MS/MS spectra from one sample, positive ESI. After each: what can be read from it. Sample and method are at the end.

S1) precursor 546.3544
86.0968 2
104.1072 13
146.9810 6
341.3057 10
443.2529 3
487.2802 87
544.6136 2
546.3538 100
C26H54NO7P, seen as [M+Na]+: LPC 18:0. The spectrum gives chain length, not branching or attachment site. (lysophosphatidylcholine). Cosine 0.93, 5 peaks. Observed at 2.4 min.

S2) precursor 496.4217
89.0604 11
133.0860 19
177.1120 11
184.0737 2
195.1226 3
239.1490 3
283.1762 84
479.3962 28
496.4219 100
Fragment formulas: 479.3962 C26H55O7+, 283.1762 C12H27O7+. C26H58NO7+; most likely C26H54O7 as [M+NH4]+. No structure assigned. Likely class: Organooxygen compounds. Estimated probability 0.99. Observed at 2.5 min.
Candidates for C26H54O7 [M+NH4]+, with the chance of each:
  3,6,9,12,15,18-Hexaoxadotriacontan-1-ol, CCCCCCCCCCCCCCOCCOCCOCCOCCOCCOCCO (30%)
  CCCCCCCCCCCCC(C)OCCOCCOCCOCCOCCOCCO (in silico) (7%)
  something else (63%)

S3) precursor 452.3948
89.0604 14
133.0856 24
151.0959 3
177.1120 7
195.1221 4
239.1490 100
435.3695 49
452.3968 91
Main product ions: 435.3695 C24H51O6+, 239.1490 C10H23O6+. C24H54NO6+; most likely C24H50O6 as [M+NH4]+. No structure assigned. Likely class: Organooxygen compounds. Estimated probability 0.98. Observed at 2.5 min.
Candidates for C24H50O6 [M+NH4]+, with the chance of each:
  CCCCCCCCCCCCCCOCCOCCOCCOCCOCCO (43%)
  CCCCCCCCCCCCC(C)OCCOCCOCCOCCOCCO (in silico) (5%)
  something else (52%)

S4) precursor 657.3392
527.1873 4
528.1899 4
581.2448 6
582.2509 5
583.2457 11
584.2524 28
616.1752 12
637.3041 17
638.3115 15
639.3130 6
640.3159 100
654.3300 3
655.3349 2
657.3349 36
No annotation. Observed at 2.6 min.

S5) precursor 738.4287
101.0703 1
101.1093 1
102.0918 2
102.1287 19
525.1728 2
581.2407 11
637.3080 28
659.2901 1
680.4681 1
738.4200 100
No confident match or formula. Observed at 2.6 min.

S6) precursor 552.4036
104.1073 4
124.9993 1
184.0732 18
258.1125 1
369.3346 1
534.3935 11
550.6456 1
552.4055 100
LPC 20:0, C28H58NO7P, [M+H]+; lysophosphatidylcholine by its class-specific fragments. Branching and the place of the chain on the backbone are not determined. Observed at 3.3 min.

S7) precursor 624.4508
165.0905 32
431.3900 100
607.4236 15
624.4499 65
Peaks explained: 607.4236 C35H59O8+, 431.3900 C29H51O2+, 165.0905 C10H13O2+. C35H62NO8+; most likely C35H58O8 as [M+NH4]+. No structure assigned. Likely class: Prenol lipids. Estimated probability 1.00. Observed at 3.3 min.
Candidates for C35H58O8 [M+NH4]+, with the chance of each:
  Cc1c(C)c2c(c(C)c1OC1OC(C(=O)O)C(O)C(O)C1O)CCC(C)(CCCC(C)CCCC(C)CCCC(C)C)O2 (in silico) (23%)
  something else (77%)

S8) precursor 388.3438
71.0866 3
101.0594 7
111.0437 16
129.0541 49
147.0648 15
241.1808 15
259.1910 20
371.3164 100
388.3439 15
Fragments: 371.3164 C22H43O4+, 259.1910 C14H27O4+, 129.0541 C6H9O3+, 111.0437 C6H7O2+. Composition C22H46NO4+; not identified further. Likely class: Fatty Acyls. Estimated probability 1.00. Observed at 3.5 min.

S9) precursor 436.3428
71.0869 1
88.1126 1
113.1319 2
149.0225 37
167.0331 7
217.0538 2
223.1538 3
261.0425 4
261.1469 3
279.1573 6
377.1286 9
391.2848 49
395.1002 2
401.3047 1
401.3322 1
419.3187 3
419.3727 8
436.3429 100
Assigned ions: 391.2848 C24H39O4+, 279.1573 C16H23O4+, 167.0331 C8H7O4+, 149.0225 C8H5O3+. C26H46NO4+; most likely C26H42O4 as [M+NH4]+. No structure assigned. Likely class: Benzene and substituted derivatives. Estimated probability 0.92. Observed at 3.6 min.

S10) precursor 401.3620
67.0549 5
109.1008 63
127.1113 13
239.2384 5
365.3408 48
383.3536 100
Fragments: 383.3536 C24H47O3+, 109.1008 C8H13+. C24H49O4+; most likely C24H48O4 as [M+H]+. No structure assigned. Likely class: Fatty Acyls. Estimated probability 1.00. Observed at 3.7 min.

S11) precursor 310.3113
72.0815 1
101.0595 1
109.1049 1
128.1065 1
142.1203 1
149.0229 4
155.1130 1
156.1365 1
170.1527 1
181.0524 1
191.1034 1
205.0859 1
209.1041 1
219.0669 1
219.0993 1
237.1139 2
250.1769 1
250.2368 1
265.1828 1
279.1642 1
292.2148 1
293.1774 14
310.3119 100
Unassigned. Observed at 3.9 min.

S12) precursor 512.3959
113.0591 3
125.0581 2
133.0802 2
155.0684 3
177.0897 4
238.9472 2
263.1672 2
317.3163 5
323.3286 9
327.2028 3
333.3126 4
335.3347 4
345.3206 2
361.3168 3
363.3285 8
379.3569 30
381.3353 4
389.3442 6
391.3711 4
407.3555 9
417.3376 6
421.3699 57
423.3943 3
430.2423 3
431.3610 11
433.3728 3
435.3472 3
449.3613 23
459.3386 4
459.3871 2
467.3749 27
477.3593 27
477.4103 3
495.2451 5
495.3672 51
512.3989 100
C29H54NO6+; most likely C29H50O6 as [M+NH4]+. No structure assigned. Estimated probability 0.87. Observed at 3.9 min.

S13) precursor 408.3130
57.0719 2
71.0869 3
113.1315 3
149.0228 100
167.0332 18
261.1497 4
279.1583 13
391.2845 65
Fragment formulas: 391.2845 C24H39O4+, 279.1583 C16H23O4+, 167.0332 C8H7O4+, 149.0228 C8H5O3+. C24H42NO4+; most likely C24H38O4 as [M+NH4]+. No structure assigned. Likely class: Benzene and substituted derivatives. Estimated probability 0.96. Observed at 4.0 min.
Candidates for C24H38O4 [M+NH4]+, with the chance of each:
  Bis(2-ethylhexyl) terephthalate, CCCCC(CC)COC(=O)c1ccc(C(=O)OCC(CC)CCCC)cc1 (30%)
  bis(2-ethylhexyl) benzene-1,3-dicarboxylate, CCCCC(CC)COC(=O)c1cccc(C(=O)OCC(CC)CCCC)c1 (5%)
  something else (65%)

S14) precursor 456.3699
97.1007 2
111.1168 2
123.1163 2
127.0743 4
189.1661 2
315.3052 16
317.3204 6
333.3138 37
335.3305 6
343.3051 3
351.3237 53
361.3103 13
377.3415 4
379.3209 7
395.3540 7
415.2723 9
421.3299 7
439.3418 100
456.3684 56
Peaks explained: 439.3418 C26H47O5+, 351.3237 C23H43O2+. Composition C26H50NO5+; not identified further. Likely class: Fatty Acyls. Estimated probability 0.99. Observed at 4.0 min.

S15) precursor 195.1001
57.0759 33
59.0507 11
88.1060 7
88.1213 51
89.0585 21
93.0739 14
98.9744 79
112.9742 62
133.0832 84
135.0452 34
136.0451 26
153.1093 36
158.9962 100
Unassigned. Observed at 4.2 min.

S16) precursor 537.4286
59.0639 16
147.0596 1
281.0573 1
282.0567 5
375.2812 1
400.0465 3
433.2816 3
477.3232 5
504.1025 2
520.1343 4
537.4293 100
No annotation. Observed at 4.2 min.

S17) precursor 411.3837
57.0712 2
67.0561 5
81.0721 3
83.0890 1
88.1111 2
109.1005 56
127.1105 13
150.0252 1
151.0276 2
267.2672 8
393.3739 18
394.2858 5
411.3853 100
Composition C26H51O3+; not identified further. Likely class: Fatty Acyls. Estimated probability 1.00. Observed at 4.6 min.

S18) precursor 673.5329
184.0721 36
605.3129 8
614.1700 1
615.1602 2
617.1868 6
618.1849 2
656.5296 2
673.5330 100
Fragments are those of a sphingomyelin. Mass fits SM 32:2;O2, C37H73N2O6P, as [M+H]+. Observed at 4.6 min.

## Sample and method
Species: Mus musculus
Treatment: high-fat diet plus streptozotocin, diet reversed to control
Material: plasma
Time: 24 weeks of age
Strain: C57BL/6
Project: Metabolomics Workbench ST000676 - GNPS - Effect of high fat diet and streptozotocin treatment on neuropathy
